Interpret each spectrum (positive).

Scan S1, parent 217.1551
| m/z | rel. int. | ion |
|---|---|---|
| 71.0859 | 73 | C5H11+ |
| 86.0966 | 999 | C5H12N+ |
| 101.0712 | 624 | C4H9N2O+ |
| 132.0813 | 92 | C9H10N+ (CH11NO3 lost) |
| 154.1230 | 188 | C9H16NO+ (CH5NO2 lost) |
| 181.1340 | 114 | C10H17N2O+ (2 H2O lost) |
| 188.0712 | 123 |  |
| 199.1448 | 102 | C10H19N2O2+ (H2O lost) |
| 200.1289 | 696 | C10H18NO3+ (NH3 lost) |
| 201.1323 | 83 |  |
Result: C10H21N2O3+; most likely C10H20N2O3 as [M+H]+. No structure assigned. Class: Carboxylic acids and derivatives.
Chance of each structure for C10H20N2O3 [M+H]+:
- CCCCCC(=O)NC(CCN)C(=O)O (in silico): 0.21
- other: 0.79

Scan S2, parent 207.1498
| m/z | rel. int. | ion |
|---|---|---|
| 72.0811 | 426 | C4H10N+ |
| 87.0443 | 108 |  |
| 91.0543 | 140 | C7H7+ |
| 101.0599 | 103 |  |
| 113.0348 | 172 |  |
| 120.0811 | 182 | C8H10N+ (C4H9NO lost) |
| 149.1076 | 189 | C9H13N2+ (C3H6O lost) |
| 190.1231 | 999 | C12H16NO+ (NH3 lost) |
| 191.1265 | 145 |  |
| 207.1497 | 419 | C12H19N2O+ (precursor) |
Result: C12H19N2O+; most likely C12H18N2O as [M+H]+. No structure assigned.
Chance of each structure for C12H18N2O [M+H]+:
- N-(4-aminobutyl)-2-phenylacetamide, NCCCCNC(=O)Cc1ccccc1 (in silico): 0.22
- other: 0.78

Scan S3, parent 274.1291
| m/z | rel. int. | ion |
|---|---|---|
| 70.0656 | 110 | C4H8N+ |
| 86.0967 | 311 | C5H12N+ |
| 101.0600 | 239 | C5H9O2+ |
| 128.0710 | 157 | C6H10NO2+ |
| 156.1022 | 123 | C8H14NO2+ |
| 157.1339 | 223 |  |
| 196.0977 | 179 | C10H14NO3+ (C2H6O3 lost) |
| 238.1079 | 133 | C12H16NO4+ (2 H2O lost) |
| 256.1184 | 380 | C12H18NO5+ (H2O lost) |
| 274.1294 | 999 | C12H20NO6+ (precursor) |
Result: Composition C12H20NO6+; not identified further.

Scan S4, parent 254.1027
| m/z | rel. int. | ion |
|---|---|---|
| 55.0548 | 174 | C4H7+ |
| 101.0600 | 299 | C5H9O2+ |
| 112.0396 | 65 | C5H6NO2+ |
| 136.0762 | 117 | C8H10NO+ |
| 140.0348 | 839 | C6H6NO3+ |
| 141.0381 | 55 |  |
| 154.0502 | 999 | C7H8NO3+ |
| 155.0535 | 82 |  |
| 235.1445 | 98 |  |
| 254.1026 | 204 | C12H16NO5+ (precursor) |
Result: C12H16NO5+; most likely C12H15NO5 as [M+H]+. No structure assigned.

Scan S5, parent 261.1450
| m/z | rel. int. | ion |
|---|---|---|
| 84.0446 | 267 | C4H6NO+ |
| 86.0967 | 999 | C5H12N+ |
| 100.0759 | 72 |  |
| 130.0504 | 123 | C5H8NO3+ |
| 132.1024 | 559 | C6H14NO2+ |
| 198.1132 | 132 | C10H16NO3+ (CH5NO2 lost) |
| 208.0975 | 58 |  |
| 234.0765 | 62 |  |
| 244.1185 | 117 | C11H18NO5+ (NH3 lost) |
| 261.1450 | 128 | C11H21N2O5+ (precursor) |
Result: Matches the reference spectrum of gamma-Glutamylleucine. Formula C11H20N2O5, ion [M+H]+, structure CC(C)CC(NC(=O)CCC(N)C(=O)O)C(=O)O. No standard was run, so an isomer is possible. Compound class: Organic acids and derivatives / Carboxylic acids and derivatives.

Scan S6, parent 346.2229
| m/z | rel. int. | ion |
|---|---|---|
| 81.0702 | 40 | C6H9+ |
| 84.0810 | 100 | C5H10N+ |
| 86.0966 | 59 | C5H12N+ |
| 102.0916 | 999 | C5H12NO+ |
| 123.1172 | 173 | C9H15+ |
| 136.0762 | 163 | C8H10NO+ |
| 167.0818 | 121 |  |
| 273.1235 | 62 |  |
| 346.2230 | 408 | C17H32NO6+ (precursor) |
Result: C17H32NO6+; most likely C17H31NO6 as [M+H]+. No structure assigned.
Chance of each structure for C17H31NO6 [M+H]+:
- CC1(C)CC(OC(=O)CCC(=O)OCCO)CC(C)(C)N1CCO (in silico): 0.16
- CC1(C)CC(OCCOC(=O)CCC(=O)O)CC(C)(C)N1CCO (in silico): 0.05
- other: 0.79

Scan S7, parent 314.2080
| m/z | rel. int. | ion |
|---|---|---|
| 70.0655 | 376 | C4H8N+ |
| 72.0812 | 538 | C4H10N+ |
| 84.0810 | 132 | C5H10N+ |
| 110.0716 | 440 | C5H8N3+ |
| 116.0710 | 851 | C5H10NO2+ |
| 156.0771 | 179 | C6H10N3O2+ |
| 171.1496 | 370 | C9H19N2O+ |
| 199.1448 | 147 | C10H19N2O2+ |
| 268.2025 | 279 | C14H26N3O2+ (CH2O2 lost) |
| 314.2079 | 999 | C15H28N3O4+ (precursor) |
Result: C15H28N3O4+; most likely C15H27N3O4 as [M+H]+. No structure assigned.
Chance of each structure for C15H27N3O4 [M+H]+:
- Val-Val-Pro, CC(C)C(N)C(=O)NC(C(=O)N1CCCC1C(=O)O)C(C)C: 0.16
- other: 0.84

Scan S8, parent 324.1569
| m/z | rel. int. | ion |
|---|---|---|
| 70.0655 | 320 | C4H8N+ |
| 74.0604 | 233 | C3H8NO+ |
| 84.0810 | 240 | C5H10N+ |
| 111.0443 | 214 | C6H7O2+ |
| 120.0811 | 944 | C8H10N+ |
| 131.0820 | 327 | C5H11N2O2+ |
| 136.0762 | 272 | C8H10NO+ |
| 166.0866 | 395 | C9H12NO2+ |
| 207.1134 | 999 | C11H15N2O2+ |
| 225.1236 | 298 | C11H17N2O3+ (C4H5NO2 lost) |
Result: Composition C15H22N3O5+; not identified further. Possibly formed in the source.

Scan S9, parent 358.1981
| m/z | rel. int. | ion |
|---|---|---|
| 70.0655 | 867 | C4H8N+ |
| 72.0812 | 218 | C4H10N+ |
| 84.0810 | 308 | C5H10N+ |
| 86.0966 | 999 | C5H12N+ |
| 116.0710 | 430 | C5H10NO2+ |
| 132.1022 | 625 | C6H14NO2+ |
| 181.0976 | 600 | C9H13N2O2+ |
| 187.1084 | 396 | C8H15N2O3+ |
| 209.0928 | 329 | C10H13N2O3+ |
| 215.1396 | 237 | C10H19N2O3+ |
Result: C16H28N3O6+; most likely C16H27N3O6 as [M+H]+. No structure assigned. Class: Carboxylic acids and derivatives.
Chance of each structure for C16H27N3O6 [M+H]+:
- Pro-Glu-Ile, CCC(C)C(NC(=O)C(CCC(=O)O)NC(=O)C1CCCN1)C(=O)O: 0.12
- Glu-Ile-Pro, CCC(C)C(NC(=O)C(N)CCC(=O)O)C(=O)N1CCCC1C(=O)O: 0.03
- other: 0.85

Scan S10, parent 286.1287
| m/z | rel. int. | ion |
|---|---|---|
| 101.0600 | 192 | C5H9O2+ |
| 134.0969 | 151 | C9H12N+ |
| 162.0917 | 173 | C10H12NO+ |
| 176.1076 | 999 | C11H14NO+ |
| 180.1024 | 246 | C10H14NO2+ |
| 192.1026 | 618 | C11H14NO2+ (C2H6O4 lost) |
| 204.1026 | 847 | C12H14NO2+ (CH6O4 lost) |
| 210.1132 | 192 | C11H16NO3+ (C2H4O3 lost) |
| 222.1130 | 554 | C12H16NO3+ (CH2O2 + H2O lost) |
| 240.1236 | 170 | C12H18NO4+ (CH2O2 lost) |
Result: C13H20NO6+; most likely C13H19NO6 as [M+H]+. No structure assigned.

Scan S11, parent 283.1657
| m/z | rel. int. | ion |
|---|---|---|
| 55.0548 | 38 | C4H7+ |
| 83.0606 | 133 | C4H7N2+ |
| 101.0600 | 60 | C5H9O2+ |
| 103.0392 | 8 | C4H7O3+ |
| 142.0504 | 23 | C6H8NO3+ |
| 183.1135 | 187 | C9H15N2O2+ |
| 184.1169 | 19 |  |
| 238.0715 | 12 |  |
| 283.1657 | 999 | C14H23N2O4+ (precursor) |
Result: Best ion formula, uncertain: C14H23N2O4+.
Chance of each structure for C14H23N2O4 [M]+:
- Cc1n(CCCCC(=O)O)cc[n+]1CCCCC(=O)O (in silico): 0.16
- other: 0.84

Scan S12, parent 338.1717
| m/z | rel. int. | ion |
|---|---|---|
| 72.0812 | 361 | C4H10N+ |
| 84.0810 | 196 | C5H10N+ |
| 120.0812 | 653 | C8H10N+ |
| 127.0507 | 210 | C5H7N2O2+ |
| 129.1027 | 999 | C6H13N2O+ |
| 136.0762 | 281 | C8H10NO+ |
| 165.0549 | 216 | C9H9O3+ |
| 166.0867 | 319 | C9H12NO2+ |
| 182.0818 | 357 | C9H12NO3+ |
| 221.1289 | 386 | C12H17N2O2+ |
Result: C16H24N3O5+; most likely C16H23N3O5 as [M+H]+. No structure assigned.
Chance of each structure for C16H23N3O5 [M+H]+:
- Gly-Val-Tyr, CC(C)C(NC(=O)CN)C(=O)NC(Cc1ccc(O)cc1)C(=O)O: 0.19
- Val-Gly-Tyr, CC(C)C(N)C(=O)NCC(=O)NC(Cc1ccc(O)cc1)C(=O)O: 0.04
- other: 0.77

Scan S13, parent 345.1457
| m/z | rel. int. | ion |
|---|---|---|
| 119.0495 | 49 | C8H7O+ |
| 136.0762 | 999 | C8H10NO+ tyrosine immonium |
| 137.0795 | 92 |  |
| 167.0819 | 87 |  |
| 182.0818 | 50 | C9H12NO3+ |
| 273.1238 | 42 |  |
Result: [M+H]+, C18H20N2O5, NC(Cc1ccc(O)cc1)C(O)=NC(Cc1ccc(O)cc1)C(=O)O, Tyr-Tyr [level 2].

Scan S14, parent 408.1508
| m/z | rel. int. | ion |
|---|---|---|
| 70.0655 | 206 | C4H8N+ |
| 116.0709 | 388 | C5H10NO2+ |
| 136.0762 | 387 | C8H10NO+ |
| 151.0393 | 403 | C8H7O3+ |
| 178.0503 | 255 | C9H8NO3+ |
| 179.0343 | 999 | C9H7O4+ |
| 182.0817 | 257 | C9H12NO3+ |
| 182.1293 | 203 |  |
| 188.0713 | 425 | C11H10NO2+ |
| 238.0712 | 189 |  |
Result: C16H26NO11+; most likely C16H25NO11 as [M+H]+. No structure assigned. Class: Organooxygen compounds.
Chance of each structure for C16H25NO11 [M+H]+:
- COC1(C(=O)O)CC(O)C(NC(C)=O)C(C(OC(C)=O)C(O)COC(C)=O)O1 (in silico): 0.06
- COC1(C(=O)O)CC(OC(C)=O)C(NC(C)=O)C(C(O)C(O)COC(C)=O)O1: 0.03
- COC(COC(C)=O)C(OC(C)=O)C1OC(O)(C(=O)O)CC(O)C1NC(C)=O (in silico): 0.03
- other: 0.88

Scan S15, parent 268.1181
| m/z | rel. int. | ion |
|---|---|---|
| 101.0600 | 269 | C5H9O2+ |
| 114.0917 | 282 | C6H12NO+ |
| 134.0969 | 203 | C9H12N+ |
| 176.1075 | 999 | C11H14NO+ (C2H4O4 lost) |
| 180.1024 | 222 | C10H14NO2+ (C3H4O3 lost) |
| 192.1025 | 548 | C11H14NO2+ (C2H4O3 lost) |
| 204.1025 | 922 | C12H14NO2+ (CH2O2 + H2O lost) |
| 209.1290 | 205 |  |
| 222.1129 | 528 | C12H16NO3+ (CH2O2 lost) |
| 251.1394 | 213 |  |
Result: Composition C13H18NO5+; not identified further.

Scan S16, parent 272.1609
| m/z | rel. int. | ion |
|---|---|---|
| 70.0656 | 215 | C4H8N+ |
| 72.0812 | 201 | C4H10N+ |
| 84.0811 | 91 | C5H10N+ |
| 86.0967 | 116 | C5H12N+ |
| 112.0760 | 62 | C6H10NO+ |
| 116.0710 | 999 | C5H10NO2+ |
| 117.0742 | 51 |  |
| 128.0710 | 67 |  |
| 129.1027 | 421 | C6H13N2O+ |
| 157.0973 | 61 |  |
Result: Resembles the [M+H]+ spectrum of Valylproline (CC(C)C(N)C(=O)N1CCCC1C(=O)O, m/z 215.1390); the precursor differs by +C2H3NO. So [M+H]+ of C12H21N3O4. Treat the relationship as a lead only.

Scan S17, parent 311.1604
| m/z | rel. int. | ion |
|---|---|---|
| 55.0548 | 130 | C4H7+ |
| 70.0656 | 69 | C4H8N+ |
| 84.0810 | 47 | C5H10N+ |
| 101.0600 | 316 | C5H9O2+ |
| 111.0556 | 480 | C5H7N2O+ |
| 118.0866 | 124 | C5H12NO2+ |
| 195.0660 | 78 | C10H11O4+ |
| 211.1083 | 644 | C10H15N2O3+ |
| 212.1119 | 72 |  |
| 311.1605 | 999 | C15H23N2O5+ (precursor) |
Result: Formula C15H22N2O5 ([M+H]+), rings plus double bonds: 6. No structure assigned.

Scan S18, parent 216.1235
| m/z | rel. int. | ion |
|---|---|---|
| 74.0604 | 57 | C3H8NO+ |
| 86.0967 | 612 | C5H12N+ |
| 101.0600 | 64 | C5H9O2+ |
| 101.0712 | 157 |  |
| 137.0603 | 57 | C8H9O2+ (C2H9NO2 lost) |
| 156.1022 | 999 | C8H14NO2+ (C2H4O2 lost) |
| 157.1055 | 92 |  |
| 174.1130 | 432 | C8H16NO3+ (C2H2O lost) |
| 200.1289 | 188 |  |
| 216.1235 | 114 | C10H18NO4+ (precursor) |
Result: Composition C10H18NO4+; not identified further.

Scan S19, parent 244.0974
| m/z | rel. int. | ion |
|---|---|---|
| 120.0813 | 51 | C8H10N+ |
| 198.0922 | 61 | C13H12NO+ (CH2O2 lost) |
| 226.0867 | 607 | C14H12NO2+ (H2O lost) |
| 244.0972 | 999 | C14H14NO3+ (precursor) |
Result: Composition C14H14NO3+; not identified further. Possibly formed in the source.

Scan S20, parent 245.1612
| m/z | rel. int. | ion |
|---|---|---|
| 72.0812 | 57 | C4H10N+ |
| 84.0810 | 43 | C5H10N+ |
| 86.0966 | 92 | C5H12N+ |
| 114.0665 | 999 | C4H8N3O+ |
| 115.0698 | 42 |  |
| 124.0873 | 81 | C6H10N3+ |
| 132.1024 | 48 | C6H14NO2+ |
| 183.1135 | 48 | C9H15N2O2+ (CH6N2O lost) |
| 245.1611 | 215 | C10H21N4O3+ (precursor) |
Result: C10H21N4O3+; most likely C10H20N4O3 as [M+H]+. No structure assigned.
Chance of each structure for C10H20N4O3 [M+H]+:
- CCC(C)C(NC(=O)CN(C)C(=N)N)C(=O)O: 0.06
- CC(C)CC(NC(=O)CN(C)C(=N)N)C(=O)O: 0.05
- other: 0.89
